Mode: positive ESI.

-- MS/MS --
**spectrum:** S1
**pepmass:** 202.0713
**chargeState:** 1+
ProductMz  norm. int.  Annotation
156.066  2235  C7H10NO3+
130.050  876  C5H8NO3+
102.091  9999  C5H12NO+
85.084  2956
85.065  1348  C5H9O+
84.081  3874  C5H10N+
84.044  822  C4H6NO+
62.060  4301  C2H8NO+
57.070  705  C4H9+
55.054  965  C4H7+
ID: Composition C8H12NO5+; not identified further. Retention time: 1.1 min.

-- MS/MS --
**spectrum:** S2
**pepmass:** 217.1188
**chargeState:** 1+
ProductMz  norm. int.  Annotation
116.071  9999  C5H10NO2+ (piece *N1CCCC1C(=O)O)
114.055  247  C5H8NO2+ (piece *N1CCCC1C(=O)O)
99.092  442
84.081  468  C5H10N+
84.044  399  C4H6NO+
74.060  7436  C3H8NO+
72.081  492  C4H10N+
70.065  7206  C4H8N+ pyrrolinium (proline/pyrrolidine immonium)
57.033  259
56.049  2171  C3H6N+
ID: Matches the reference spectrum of H-thr-pro-oh. Formula C9H16N2O4, ion [M+H]+, structure CC(O)C(N)C(=O)N1CCCC1C(=O)O. Retention time: 1.1 min.

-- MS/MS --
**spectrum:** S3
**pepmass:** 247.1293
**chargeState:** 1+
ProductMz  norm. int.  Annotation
115.040  1185  C5H7O3+
109.077  1003  C6H9N2+
97.029  997  C5H5O2+
95.050  889  C6H7O+
86.097  9999  C5H12N+
84.081  880  C5H10N+
84.045  2369  C4H6NO+
83.061  1019  C4H7N2+
72.081  2018  C4H10N+
69.070  1235  C5H9+
ID: Composition C10H19N2O5+; not identified further. Retention time: 1.1 min.

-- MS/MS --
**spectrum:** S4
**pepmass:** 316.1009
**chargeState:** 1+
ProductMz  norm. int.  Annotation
316.101  7128  C11H19NNaO8+ (precursor)
244.080  6176  C8H15NNaO6+
226.069  9999  C8H13NNaO5+
208.059  1942  C8H11NNaO4+
182.075  606
138.055  684  C7H8NO2+
116.071  754
113.021  1126  C3H6NaO3+
84.045  768  C4H6NO+
70.065  821
ID: Neutral formula C11H19NO8 ([M+Na]+); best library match N-Acetylmuramic Acid, SMILES C(=O)(O)C(C)OC1C(O)C(CO)OC(O)C1N=C(C)O. Retention time: 1.2 min.

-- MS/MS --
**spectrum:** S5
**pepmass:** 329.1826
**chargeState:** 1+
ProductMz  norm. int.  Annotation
258.145  1042  C11H20N3O4+
240.135  260
195.051  584
169.097  2132  C8H13N2O2+
161.092  404  C6H13N2O3+
141.102  4860  C7H13N2O+
70.065  9999  C4H8N+
ID: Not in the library, but it fragments like alanylprolyllysine (CC(N)C(=O)N1CCCC1C(=O)NC(CCCCN)C(=O)O) offset by +13.9793 = +O -H2. 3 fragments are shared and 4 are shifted. So [M+H]+ of C14H24N4O5. The link is tentative. Retention time: 1.2 min.

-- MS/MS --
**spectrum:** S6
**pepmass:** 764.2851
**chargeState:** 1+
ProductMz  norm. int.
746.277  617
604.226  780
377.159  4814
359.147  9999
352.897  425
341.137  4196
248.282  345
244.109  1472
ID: Not annotated. Retention time: 1.2 min.

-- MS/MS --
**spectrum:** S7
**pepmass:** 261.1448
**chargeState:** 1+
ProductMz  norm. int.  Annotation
148.062  523
136.077  596
120.082  2162
86.097  9999  C5H12N+
86.061  737
84.045  477  C4H6NO+
73.085  457
72.081  893  C4H10N+
70.065  883  C4H8N+
69.070  1126  C5H9+
ID: [M+H]+ of C11H20N2O5. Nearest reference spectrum Leu-Glu, O=C(O)C(CCC(=O)O)NC(=O)C(N)CC(C)C; the fit is partial, so an isomer is as likely. Retention time: 1.3 min.

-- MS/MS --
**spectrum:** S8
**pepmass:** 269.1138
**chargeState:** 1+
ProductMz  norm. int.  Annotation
182.082  3091  C9H12NO3+
165.055  3166  C9H9O3+
147.045  1061  C9H7O2+
136.076  7904  C8H10NO+
123.044  2179  C7H7O2+
119.049  1639  C8H7O+
110.072  1078
84.044  1090
72.081  770
60.044  9999  C2H6NO+
ID: Level 3: C12H16N2O5 | [M+H]+ | Ser-Tyr or isomer | NC(CO)C(=O)NC(Cc1ccc(O)cc1)C(=O)O. Retention time: 1.4 min.

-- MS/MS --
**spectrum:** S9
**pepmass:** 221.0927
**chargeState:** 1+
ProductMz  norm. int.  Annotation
175.087  8202  C10H11N2O+
158.060  9999  C10H8NO+
157.076  3340  C10H9N2+
132.045  5864  C8H6NO+
130.065  9203  C9H8N+
116.017  1860
100.022  2236
76.021  6498
72.081  1841
58.995  1351
ID: C11H13N2O3+; most likely C11H12N2O3 as [M+H]+. No structure assigned. Retention time: 1.4 min.
Candidates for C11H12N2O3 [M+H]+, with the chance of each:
  Oxindolylalanine, NC(CC1C(=O)Nc2ccccc21)C(=O)O, p=0.37
  O=C(O)C1CC2c3ccccc3NOC2N1, p=0.07
  O=C(O)C1CC2(O)c3ccccc3NC2N1, p=0.04
  O=C(O)C1NC2Nc3ccccc3C2C1O, p=0.04
  not listed, p=0.48

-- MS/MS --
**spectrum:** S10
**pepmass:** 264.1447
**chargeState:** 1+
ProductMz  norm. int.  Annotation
246.134  1069  C11H20NO5+
228.123  2829  C11H18NO4+
200.128  9999  C10H18NO3+
182.118  2541  C10H16NO2+
131.058  3650
128.107  1317  C7H14NO+
98.096  1374  C6H12N+
88.039  1760  C3H6NO2+
87.031  2734
86.096  5283  C5H12N+
ID: C11H22NO6+; most likely C11H21NO6 as [M+H]+. No structure assigned. Retention time: 1.5 min.
Candidates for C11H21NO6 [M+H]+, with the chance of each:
  CC(C)CC(NCC(=O)C(O)C(O)CO)C(=O)O, p=0.19
  CC(C)CC(NCC1(O)OCC(O)C1O)C(=O)O (in silico), p=0.16
  not listed, p=0.65

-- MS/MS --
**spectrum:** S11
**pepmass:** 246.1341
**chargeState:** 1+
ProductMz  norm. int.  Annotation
228.124  2425  C11H18NO4+
200.128  9999  C10H18NO3+
182.118  3755  C10H16NO2+
131.058  7553
98.096  2352  C6H12N+
88.039  2593  C3H6NO2+
87.031  9066
86.096  7587  C5H12N+
85.028  1769  C4H5O2+
59.036  2680
ID: Composition C11H20NO5+; not identified further. Likely class: Carboxylic acids and derivatives. Retention time: 1.5 min.

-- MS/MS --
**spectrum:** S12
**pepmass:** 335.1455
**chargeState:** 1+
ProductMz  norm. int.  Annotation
231.098  1299  C9H15N2O5+
206.102  432  C8H16NO5+
186.076  807  C8H12NO4+
185.092  1299  C8H13N2O3+
140.070  629  C7H10NO2+
130.050  1163  C5H8NO3+
120.065  2085  C4H10NO3+
102.055  9999  C4H8NO2+
84.044  2367  C4H6NO+
74.060  1986  C3H8NO+
ID: C13H23N2O8+; most likely C13H22N2O8 as [M+H]+. No structure assigned. Likely class: Carboxylic acids and derivatives. Retention time: 1.5 min.

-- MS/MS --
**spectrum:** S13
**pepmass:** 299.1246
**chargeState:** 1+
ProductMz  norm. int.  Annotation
299.125  2810  C13H19N2O6+ (precursor)
195.250  233
169.097  9999  C8H13N2O2+
113.023  478  C5H5O3+
109.076  1215  C6H9N2+
85.028  2385  C4H5O2+
84.081  225
83.060  1420  C4H7N2+
70.065  512  C4H8N+
57.033  456  C3H5O+
ID: Composition C13H19N2O6+; not identified further. Retention time: 1.6 min.

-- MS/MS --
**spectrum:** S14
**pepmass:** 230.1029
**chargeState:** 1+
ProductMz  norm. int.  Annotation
230.103  1140  C10H16NO5+ (precursor)
184.097  9999  C9H14NO3+
130.050  1805  C5H8NO3+
98.060  1671  C5H8NO+
85.028  1940  C4H5O2+
84.044  1238  C4H6NO+
72.081  5371  C4H10N+
70.065  2328  C4H8N+
59.049  1822  C3H7O+
55.054  5742  C4H7+
ID: C10H16NO5+; most likely C10H15NO5 as [M+H]+. No structure assigned. Retention time: 1.7 min.
Candidates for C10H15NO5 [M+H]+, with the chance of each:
  CC(C)C(C(=O)O)N1C(=O)CCC1C(=O)O (in silico), p=0.16
  CC(C)C(C(=O)O)N1CC(C(=O)O)CC1=O, p=0.05
  not listed, p=0.79

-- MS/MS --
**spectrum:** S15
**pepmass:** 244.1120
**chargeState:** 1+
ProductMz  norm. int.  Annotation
244.112  688  C10H18N3O2S+ (precursor)
200.122  306
146.027  3176  C5H8NO2S+
105.000  218
102.037  757  C4H8NS+
100.021  1109  C4H6NS+
99.091  9999  C5H11N2+
72.081  440  C4H10N+
58.995  296
ID: Ion formula probably C10H18N3O2S+. Retention time: 1.7 min.

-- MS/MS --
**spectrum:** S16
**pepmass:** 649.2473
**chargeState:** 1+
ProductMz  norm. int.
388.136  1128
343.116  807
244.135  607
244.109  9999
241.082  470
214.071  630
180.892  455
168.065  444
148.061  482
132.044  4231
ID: Unknown. Retention time: 1.8 min.

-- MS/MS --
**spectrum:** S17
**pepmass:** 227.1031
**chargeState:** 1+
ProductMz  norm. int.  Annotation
116.071  6943  C5H10NO2+
95.085  1155  C7H11+
86.096  3029  C5H12N+
86.060  1770  C4H8NO+
84.044  9999  C4H6NO+
81.070  1118  C6H9+
70.065  8110  C4H8N+
68.049  1139  C4H6N+
67.054  1192  C5H7+
55.054  1093  C4H7+
ID: Composition C10H15N2O4+; not identified further. Likely class: Carboxylic acids and derivatives. Retention time: 1.9 min.

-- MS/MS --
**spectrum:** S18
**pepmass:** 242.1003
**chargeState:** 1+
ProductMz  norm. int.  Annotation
242.100  9999  C9H17NNaO5+ (precursor)
224.090  1865  C9H15NNaO4+
194.079  284  C8H13NNaO3+
171.063  429  C6H12NaO4+
153.052  2849  C6H10NaO3+
125.057  280
112.037  3654  C3H7NNaO2+
86.096  146
84.080  207
72.081  160
ID: C9H17NO5, seen as [M+Na]+. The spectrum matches pantothenic acid, CC(C)(CO)C(O)C(=O)NCCC(=O)O (MSI level 2). Retention time: 1.9 min.

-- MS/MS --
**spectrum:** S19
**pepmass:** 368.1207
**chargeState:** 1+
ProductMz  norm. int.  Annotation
252.074  9999
234.063  1401  C9H8N5O3+
192.052  994  C7H6N5O2+
188.057  767  C8H6N5O+
162.078  2474  C7H8N5+
136.062  2264  C5H6N5+
117.055  633  C5H9O3+
110.071  559  C5H8N3+
76.039  578  C2H6NO2+
70.065  1435  C4H8N+
ID: C14H18N5O7+; most likely C14H17N5O7 as [M+H]+. No structure assigned. Retention time: 2.0 min.
Candidates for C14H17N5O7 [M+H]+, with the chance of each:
  O=C(O)CC(Nc1ncnc2c1ncn2C1CC(O)C(CO)O1)C(=O)O (in silico), p=0.21
  not listed, p=0.79

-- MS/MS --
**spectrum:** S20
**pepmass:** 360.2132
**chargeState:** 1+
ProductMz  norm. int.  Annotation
247.132  657
213.161  666
185.166  4211
148.062  1463
130.050  343
87.056  248
86.097  9999  C5H12N+
84.045  395
72.081  4397  C4H10N+
69.070  577  C5H9+
ID: C16H30N3O6+; most likely C16H29N3O6 as [M+H]+. No structure assigned. Retention time: 2.0 min.
Candidates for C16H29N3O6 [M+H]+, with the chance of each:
  Ile-Val-Glu, CCC(C)C(N)C(=O)NC(C(=O)NC(CCC(=O)O)C(=O)O)C(C)C, p=0.48
  Leu-Val-Glu, CC(C)CC(N)C(=O)NC(C(=O)NC(CCC(=O)O)C(=O)O)C(C)C, p=0.06
  Val-Ile-Glu, CCC(C)C(NC(=O)C(N)C(C)C)C(=O)NC(CCC(=O)O)C(=O)O, p=0.04
  not listed, p=0.42

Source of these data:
Organism: Burkholderia
Acquired on: Orbitrap ID-X
Study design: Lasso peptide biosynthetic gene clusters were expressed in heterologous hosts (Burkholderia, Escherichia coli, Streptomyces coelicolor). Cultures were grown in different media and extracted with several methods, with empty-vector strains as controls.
Method: Orbitrap ID-X LC-MS/MS
Medium: M9
Extract: methanol pellet extraction
Study: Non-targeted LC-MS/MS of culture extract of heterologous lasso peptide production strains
